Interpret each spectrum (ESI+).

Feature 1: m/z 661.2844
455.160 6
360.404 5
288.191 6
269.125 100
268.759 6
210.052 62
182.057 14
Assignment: No confident match or formula. Observed at 229 s.

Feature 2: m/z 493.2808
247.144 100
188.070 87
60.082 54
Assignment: The ion is C28H37N4O4+. Confidence 0.97. Observed at 224 s.
Peaks:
- 60.082: C3H10N+
- 188.070: C11H10NO2+
- 247.144: C14H19N2O2+

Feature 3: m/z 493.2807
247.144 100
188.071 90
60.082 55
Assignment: The ion is C28H37N4O4+. Confidence 0.97. Observed at 226 s.
Peaks:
- 60.082: C3H10N+
- 188.071: C11H10NO2+
- 247.144: C14H19N2O2+

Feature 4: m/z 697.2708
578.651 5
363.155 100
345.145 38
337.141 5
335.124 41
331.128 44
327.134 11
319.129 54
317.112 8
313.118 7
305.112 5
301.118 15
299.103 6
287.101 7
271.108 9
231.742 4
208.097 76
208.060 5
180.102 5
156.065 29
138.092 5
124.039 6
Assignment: Unassigned. Observed at 227 s.

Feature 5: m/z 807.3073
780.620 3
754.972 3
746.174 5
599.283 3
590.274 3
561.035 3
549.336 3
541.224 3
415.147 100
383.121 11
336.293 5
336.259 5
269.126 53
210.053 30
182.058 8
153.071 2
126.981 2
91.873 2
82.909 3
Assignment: No confident match or formula. Observed at 229 s.

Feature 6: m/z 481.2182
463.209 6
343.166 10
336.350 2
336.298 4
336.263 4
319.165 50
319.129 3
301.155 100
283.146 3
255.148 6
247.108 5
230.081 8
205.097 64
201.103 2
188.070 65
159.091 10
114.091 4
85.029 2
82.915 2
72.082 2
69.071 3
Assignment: Ion C23H33N2O9+, likely [M+H]+ of C23H32N2O9; structure open. Confidence 1.00. Observed at 229 s.
Peaks:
- 159.091: C10H11N2+
- 188.070: C11H10NO2+
- 205.097: C11H13N2O2+
- 230.081: C13H12NO3+
- 247.108: C13H15N2O3+
- 255.148: C16H19N2O+
- 301.155: C17H21N2O3+ (loss of C6H12O6)
- 319.165: C17H23N2O4+ (loss of C6H10O5)
- 343.166: C19H23N2O4+ (loss of C4H10O5)
- 463.209: C23H31N2O8+ (loss of H2O)

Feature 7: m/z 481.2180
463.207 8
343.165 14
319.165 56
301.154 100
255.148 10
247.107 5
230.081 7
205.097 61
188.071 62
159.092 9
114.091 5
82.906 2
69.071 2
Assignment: Ion C23H33N2O9+, likely [M+H]+ of C23H32N2O9; structure open. Confidence 1.00. Observed at 227 s.
Peaks:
- 114.091: C6H12NO+
- 159.092: C10H11N2+
- 188.071: C11H10NO2+
- 205.097: C11H13N2O2+
- 230.081: C13H12NO3+
- 247.107: C13H15N2O3+
- 255.148: C16H19N2O+
- 301.154: C17H21N2O3+ (loss of C6H12O6)
- 319.165: C17H23N2O4+ (loss of C6H10O5)
- 343.165: C19H23N2O4+ (loss of C4H10O5)
- 463.207: C23H31N2O8+ (loss of H2O)

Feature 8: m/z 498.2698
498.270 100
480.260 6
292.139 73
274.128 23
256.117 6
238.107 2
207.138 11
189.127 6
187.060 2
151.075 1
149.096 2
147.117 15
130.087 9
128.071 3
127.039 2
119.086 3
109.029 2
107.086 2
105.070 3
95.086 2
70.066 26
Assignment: The ion is best explained as C25H40NO9+. Observed at 231 s.
Peaks:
- 70.066: C4H8N+
- 105.070: C8H9+
- 128.071: C6H10NO2+
- 130.087: C6H12NO2+
- 147.117: C11H15+
- 189.127: C13H17O+
- 207.138: C13H19O2+
- 256.117: C12H18NO5+
- 274.128: C12H20NO6+
- 292.139: C12H22NO7+
- 480.260: C25H38NO8+ (loss of H2O)
- 498.270: C25H40NO9+ precursor

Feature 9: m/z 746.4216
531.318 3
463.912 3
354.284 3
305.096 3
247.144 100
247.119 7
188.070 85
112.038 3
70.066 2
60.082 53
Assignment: No confident match or formula. Observed at 228 s.

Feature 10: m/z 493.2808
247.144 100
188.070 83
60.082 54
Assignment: The ion is C28H37N4O4+. Confidence 0.97. Observed at 227 s.
Peaks:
- 60.082: C3H10N+
- 188.070: C11H10NO2+
- 247.144: C14H19N2O2+

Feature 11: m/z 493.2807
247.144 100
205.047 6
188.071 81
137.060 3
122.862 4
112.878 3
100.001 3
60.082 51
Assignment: The ion is C28H37N4O4+. Confidence 0.97. Observed at 229 s.
Peaks:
- 60.082: C3H10N+
- 188.071: C11H10NO2+
- 247.144: C14H19N2O2+

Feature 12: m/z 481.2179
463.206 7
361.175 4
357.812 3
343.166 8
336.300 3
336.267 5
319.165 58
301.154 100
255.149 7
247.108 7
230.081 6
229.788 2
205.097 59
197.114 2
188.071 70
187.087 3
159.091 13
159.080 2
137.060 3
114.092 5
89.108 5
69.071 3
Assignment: Ion C23H33N2O9+, likely [M+H]+ of C23H32N2O9; structure open. Confidence 1.00. Observed at 228 s.
Peaks:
- 89.108: C4H13N2+
- 114.092: C6H12NO+
- 159.091: C10H11N2+
- 188.071: C11H10NO2+
- 205.097: C11H13N2O2+
- 230.081: C13H12NO3+
- 247.108: C13H15N2O3+
- 255.149: C16H19N2O+
- 301.154: C17H21N2O3+ (loss of C6H12O6)
- 319.165: C17H23N2O4+ (loss of C6H10O5)
- 343.166: C19H23N2O4+ (loss of C4H10O5)
- 361.175: C19H25N2O5+ (loss of C4H8O4)
- 463.206: C23H31N2O8+ (loss of H2O)

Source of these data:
Species: Pueraria montana
Mass spectrometer: Orbitrap Fusion
Study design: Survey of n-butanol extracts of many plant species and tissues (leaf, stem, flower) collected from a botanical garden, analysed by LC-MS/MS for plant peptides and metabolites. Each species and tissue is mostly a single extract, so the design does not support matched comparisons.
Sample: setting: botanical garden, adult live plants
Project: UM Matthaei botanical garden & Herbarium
